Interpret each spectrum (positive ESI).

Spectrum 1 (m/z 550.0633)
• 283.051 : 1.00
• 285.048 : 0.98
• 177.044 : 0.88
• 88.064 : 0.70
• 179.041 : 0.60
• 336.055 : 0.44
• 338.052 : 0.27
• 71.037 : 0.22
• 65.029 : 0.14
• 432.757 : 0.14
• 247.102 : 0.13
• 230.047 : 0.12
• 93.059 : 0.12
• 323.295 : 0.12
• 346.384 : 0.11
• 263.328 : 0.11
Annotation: Unassigned. Retention 126 s. CE 35.

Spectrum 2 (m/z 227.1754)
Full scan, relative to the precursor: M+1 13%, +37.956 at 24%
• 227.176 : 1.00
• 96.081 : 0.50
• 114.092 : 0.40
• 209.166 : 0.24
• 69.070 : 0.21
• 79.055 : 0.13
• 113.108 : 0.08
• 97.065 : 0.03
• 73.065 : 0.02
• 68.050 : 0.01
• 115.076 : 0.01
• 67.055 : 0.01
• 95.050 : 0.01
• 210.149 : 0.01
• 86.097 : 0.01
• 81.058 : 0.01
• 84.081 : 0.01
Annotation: Ion formula C12H23N2O2+; adduct and structure open. Confidence 0.99. Retention 91 s. CE 35.
Peak assignments: m/z 69.070 C5H9+; m/z 73.065 C4H9O+; m/z 79.055 C6H7+; m/z 96.081 C6H10N+; m/z 97.065 C6H9O+; m/z 113.108 C6H13N2+; m/z 114.092 C6H12NO+; m/z 209.166 C12H21N2O+ loss of H2O; m/z 227.176 precursor

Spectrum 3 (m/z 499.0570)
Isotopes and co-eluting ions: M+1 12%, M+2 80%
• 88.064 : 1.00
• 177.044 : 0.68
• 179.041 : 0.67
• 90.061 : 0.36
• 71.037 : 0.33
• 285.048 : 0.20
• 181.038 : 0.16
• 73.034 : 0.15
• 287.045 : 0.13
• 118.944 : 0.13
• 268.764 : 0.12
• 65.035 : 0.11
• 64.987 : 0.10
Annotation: No annotation. Retention 116 s. CE 35.

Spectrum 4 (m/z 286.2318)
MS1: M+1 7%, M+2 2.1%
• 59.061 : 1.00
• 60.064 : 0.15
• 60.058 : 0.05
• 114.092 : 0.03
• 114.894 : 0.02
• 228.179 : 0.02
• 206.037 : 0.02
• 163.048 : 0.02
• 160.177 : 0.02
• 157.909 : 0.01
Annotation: Unknown. Retention 99 s. CE 35.

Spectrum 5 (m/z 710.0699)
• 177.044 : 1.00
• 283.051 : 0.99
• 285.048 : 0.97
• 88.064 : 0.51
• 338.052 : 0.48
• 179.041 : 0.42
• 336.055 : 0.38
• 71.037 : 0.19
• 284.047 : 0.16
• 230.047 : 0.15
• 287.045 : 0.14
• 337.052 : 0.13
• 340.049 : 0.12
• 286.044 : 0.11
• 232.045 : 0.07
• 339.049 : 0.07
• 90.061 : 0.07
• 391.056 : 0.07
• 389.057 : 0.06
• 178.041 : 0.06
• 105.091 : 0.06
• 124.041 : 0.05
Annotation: Not annotated. Retention 123 s. CE 35.

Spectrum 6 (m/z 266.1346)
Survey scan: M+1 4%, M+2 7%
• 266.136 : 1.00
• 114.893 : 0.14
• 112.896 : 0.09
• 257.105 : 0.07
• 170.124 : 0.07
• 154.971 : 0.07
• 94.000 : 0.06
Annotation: Unknown. Retention 89 s. CE 35.

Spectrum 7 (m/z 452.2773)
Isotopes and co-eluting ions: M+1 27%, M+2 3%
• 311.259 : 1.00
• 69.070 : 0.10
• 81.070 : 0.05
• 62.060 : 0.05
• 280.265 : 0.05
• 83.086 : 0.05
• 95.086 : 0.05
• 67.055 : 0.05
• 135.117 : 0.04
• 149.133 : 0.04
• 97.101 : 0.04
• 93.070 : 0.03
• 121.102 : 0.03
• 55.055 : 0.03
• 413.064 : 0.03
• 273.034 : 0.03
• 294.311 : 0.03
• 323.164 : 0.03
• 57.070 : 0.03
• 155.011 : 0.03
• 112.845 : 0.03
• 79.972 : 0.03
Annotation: Lipid: LPE 16:1 (C21H42NO7P, [M+H]+). Retention 123 s. CE 35.
Peak assignments: m/z 62.060 C2H8NO+; m/z 67.055 C5H7+; m/z 69.070 C5H9+; m/z 81.070 C6H9+; m/z 83.086 C6H11+; m/z 95.086 C7H11+; m/z 97.101 C7H13+; m/z 135.117 C10H15+; m/z 149.133 C11H17+; m/z 280.265 C18H34NO+; m/z 311.259 C19H35O3+

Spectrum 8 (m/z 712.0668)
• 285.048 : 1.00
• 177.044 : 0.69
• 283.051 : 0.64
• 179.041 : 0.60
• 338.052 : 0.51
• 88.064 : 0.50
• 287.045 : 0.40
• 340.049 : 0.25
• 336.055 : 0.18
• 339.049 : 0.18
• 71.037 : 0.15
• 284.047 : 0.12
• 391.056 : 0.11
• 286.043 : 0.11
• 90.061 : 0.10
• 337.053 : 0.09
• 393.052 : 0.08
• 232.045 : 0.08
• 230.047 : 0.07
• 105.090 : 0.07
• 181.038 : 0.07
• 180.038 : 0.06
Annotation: No confident match or formula. Retention 112 s. CE 35.

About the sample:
Species: Vibrio cholerae
Instrument: Thermo Fusion Orbitrap
Strain: N16961 background
Material: bacterial cells
Method: hilic pos
Sample: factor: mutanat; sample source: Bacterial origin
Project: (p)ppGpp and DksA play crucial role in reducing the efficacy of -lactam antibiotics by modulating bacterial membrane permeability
